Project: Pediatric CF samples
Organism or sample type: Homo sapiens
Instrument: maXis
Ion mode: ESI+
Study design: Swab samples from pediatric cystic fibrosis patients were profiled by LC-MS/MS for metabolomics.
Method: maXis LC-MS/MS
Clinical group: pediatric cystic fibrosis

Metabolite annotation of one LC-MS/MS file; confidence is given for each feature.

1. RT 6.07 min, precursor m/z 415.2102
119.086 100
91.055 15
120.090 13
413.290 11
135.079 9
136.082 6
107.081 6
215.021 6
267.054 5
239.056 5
Ion formula C24H31O6+; adduct and structure open.
Peaks:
  135.079 = C9H11O+
  119.086 = C9H11+

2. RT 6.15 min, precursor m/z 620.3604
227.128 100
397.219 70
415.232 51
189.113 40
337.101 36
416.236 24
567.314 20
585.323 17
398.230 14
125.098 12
Ion formula C30H54NO12+; adduct and structure open.
Peaks:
  585.323 = C30H49O11+ loss of H2O + NH3
  567.314 = C30H47O10+ loss of 2 H2O + NH3
  415.232 = C21H35O8+
  398.230 = C21H34O7+•
  397.219 = C21H33O7+
  227.128 = C12H19O4+
  189.113 = C12H15NO+•

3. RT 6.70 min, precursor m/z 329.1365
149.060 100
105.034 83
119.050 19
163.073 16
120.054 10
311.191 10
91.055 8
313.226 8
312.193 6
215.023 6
Likely formula C19H20O5 ([M+H]+, ion C19H21O5+).
Peaks:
  149.060 = C9H9O2+
  105.034 = C7H5O+
  91.055 = C7H7+

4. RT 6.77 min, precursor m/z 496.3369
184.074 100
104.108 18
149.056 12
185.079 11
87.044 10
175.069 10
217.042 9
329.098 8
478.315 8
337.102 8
Ion formula C24H51NO7P+; adduct and structure open. Likely class: Glycerophospholipids.
Peaks:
  184.074 = C12H10NO+
  87.044 = C4H7O2+

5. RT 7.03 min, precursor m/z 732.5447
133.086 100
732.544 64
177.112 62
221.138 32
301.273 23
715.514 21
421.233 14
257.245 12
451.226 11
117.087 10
Likely formula C36H74O13 ([M+NH4]+, ion C36H78NO13+). Likely class: Organooxygen compounds.
Possible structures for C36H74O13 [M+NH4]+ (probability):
  CCCCCCCCCCCCOCCOCCOCCOCCOCCOCCOCCOCCOCCOCCOCCOCCO 0.45
  CCCCCCCOCCOCCOCCOCCOCCOCCOCCOCCOCCOCCOCCOCCOCCCCC 0.05
  CCCCCCOCCOCCOCCOCCOCCOCCOCCOCCOCCOCCOCCOCCOCCCCCC 0.04
  none of these 0.46
Peaks:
  732.544 = precursor
  715.514 = C36H75O13+ loss of NH3
  301.273 = C18H37O3+
  221.138 = C10H21O5+
  177.112 = C8H17O4+
  133.086 = C6H13O3+

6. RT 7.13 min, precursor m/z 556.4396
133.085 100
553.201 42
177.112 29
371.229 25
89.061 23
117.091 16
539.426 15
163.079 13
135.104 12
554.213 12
Likely formula C28H58O9 ([M+NH4]+, ion C28H62NO9+). Likely class: Organooxygen compounds.
Possible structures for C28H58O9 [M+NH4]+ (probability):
  Octaethylene glycol monododecyl ether, CCCCCCCCCCCCOCCOCCOCCOCCOCCOCCOCCOCCO 0.50
  CCCCCCOCCOCCOCCOCCOCCOCCOCCOCCOCCCCCC 0.03
  none of these 0.47
Peaks:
  177.112 = C8H17O4+
  133.085 = C6H13O3+
  117.091 = C6H13O2+

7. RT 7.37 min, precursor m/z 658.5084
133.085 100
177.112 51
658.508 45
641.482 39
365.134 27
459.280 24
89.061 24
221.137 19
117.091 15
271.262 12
Likely formula C33H68O11 ([M+NH4]+, ion C33H72NO11+). Likely class: Organooxygen compounds.
Possible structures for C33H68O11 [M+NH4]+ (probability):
  C13-Alcohol-10-ethoxylate, CCCCCCCCCCCCCOCCOCCOCCOCCOCCOCCOCCOCCOCCOCCO 0.18
  CC(C)CCCCCCCCCCOCCOCCOCCOCCOCCOCCOCCOCCOCCOCCO 0.07
  none of these 0.75
Peaks:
  658.508 = precursor
  641.482 = C33H69O11+ loss of NH3
  459.280 = C20H43O11+
  271.262 = C17H35O2+
  221.137 = C10H21O5+
  177.112 = C8H17O4+
  133.085 = C6H13O3+
  117.091 = C6H13O2+

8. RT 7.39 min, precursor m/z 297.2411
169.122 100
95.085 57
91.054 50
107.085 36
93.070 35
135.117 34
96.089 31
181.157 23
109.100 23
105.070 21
Ion formula C18H33O3+; adduct and structure open.
Peaks:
  169.122 = C10H17O2+
  135.117 = C10H15+
  107.085 = C8H11+
  105.070 = C8H9+
  95.085 = C7H11+
  93.070 = C7H9+
  91.054 = C7H7+

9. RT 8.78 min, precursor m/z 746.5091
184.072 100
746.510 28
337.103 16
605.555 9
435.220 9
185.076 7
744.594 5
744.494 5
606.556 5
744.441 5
Best ion formula, uncertain: C43H73NO7P+. Likely class: Glycerophospholipids.
Peaks:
  746.510 = precursor
  606.556 = C42H72NO+
  184.072 = C5H15NO4P+

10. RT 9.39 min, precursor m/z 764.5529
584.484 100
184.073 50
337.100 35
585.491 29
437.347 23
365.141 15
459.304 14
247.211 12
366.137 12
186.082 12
[M+H]+ of PC O-36:6, C44H78NO7P (rule-based lipid annotation).
Peaks:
  585.491 = C41H63NO+•
  184.073 = C5H15NO4P+

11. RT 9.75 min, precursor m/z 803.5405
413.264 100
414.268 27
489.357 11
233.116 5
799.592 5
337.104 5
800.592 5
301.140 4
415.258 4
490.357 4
Ion formula C48H76NaO8+; adduct and structure open. Likely class: Benzene and substituted derivatives.
Peaks:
  489.357 = C30H49O5+
  415.258 = C27H36NaO2+
  413.264 = C24H38NaO4+
  337.104 = C18H18NaO5+
  301.140 = C16H22NaO4+
  233.116 = C14H17O3+

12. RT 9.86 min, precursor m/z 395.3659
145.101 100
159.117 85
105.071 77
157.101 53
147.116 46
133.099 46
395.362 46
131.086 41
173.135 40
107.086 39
Ion formula C29H47+; adduct and structure open. Likely class: Steroids and steroid derivatives.
Peaks:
  395.362 = precursor
  159.117 = C12H15+
  157.101 = C12H13+
  147.116 = C11H15+
  145.101 = C11H13+
  131.086 = C10H11+
  107.086 = C8H11+

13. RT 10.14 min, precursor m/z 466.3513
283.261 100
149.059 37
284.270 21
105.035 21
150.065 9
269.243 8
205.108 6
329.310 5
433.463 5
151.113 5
Likely formula C27H44O5 ([M+NH4]+, ion C27H48NO5+). Likely class: Benzene and substituted derivatives.
Possible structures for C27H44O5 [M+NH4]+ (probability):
  2-(2-hexadecanoyloxyethoxy)ethyl benzoate, CCCCCCCCCCCCCCCC(=O)OCCOCCOC(=O)c1ccccc1 0.52
  none of these 0.48
Peaks:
  283.261 = C18H35O2+
  149.059 = C9H9O2+

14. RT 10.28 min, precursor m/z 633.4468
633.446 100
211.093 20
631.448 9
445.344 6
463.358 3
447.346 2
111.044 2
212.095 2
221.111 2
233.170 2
Ion formula C39H62NaO5+; adduct and structure open. This ion alone may not settle the call.
Peaks:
  633.446 = precursor
  463.358 = C32H47O2+
  211.093 = C9H16NaO4+
  111.044 = C6H7O2+

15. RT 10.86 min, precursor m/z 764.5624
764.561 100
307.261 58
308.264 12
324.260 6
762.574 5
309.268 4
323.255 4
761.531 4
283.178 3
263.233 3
[M+Na]+ of HexCer 36:2;O3, C42H79NO9. This ion alone may not settle the call.
Peaks:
  764.561 = precursor
  323.255 = C18H36NaO3+
  263.233 = C16H32NaO+
